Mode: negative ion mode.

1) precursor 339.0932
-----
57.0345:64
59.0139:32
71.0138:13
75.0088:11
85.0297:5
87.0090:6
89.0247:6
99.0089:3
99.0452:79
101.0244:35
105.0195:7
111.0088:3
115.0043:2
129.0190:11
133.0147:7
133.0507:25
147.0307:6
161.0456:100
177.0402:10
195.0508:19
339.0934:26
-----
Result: Likely formula C12H20O11 ([M-H]-, ion C12H19O11-). Estimated probability 0.99. Energy setting: 27.5.
Fragment ions: 57.0345: C3H5O- | 59.0139: C2H3O2- | 71.0138: C3H3O2- | 75.0088: C2H3O3- | 85.0297: C4H5O2- | 87.0090: C3H3O3- | 89.0247: C3H5O3- | 99.0452: C5H7O2- | 101.0244: C4H5O3- | 105.0195: C3H5O4- | 129.0190: C5H5O4- | 133.0147: C4H5O5- | 133.0507: C5H9O4- | 147.0307: C5H7O5- | 161.0456: C6H9O5- | 177.0402: C6H9O6- | 195.0508: C6H11O7- | 339.0934: precursor

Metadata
Species named by the depositors: Cycas revoluta
Acquired on: Q Exactive
Project: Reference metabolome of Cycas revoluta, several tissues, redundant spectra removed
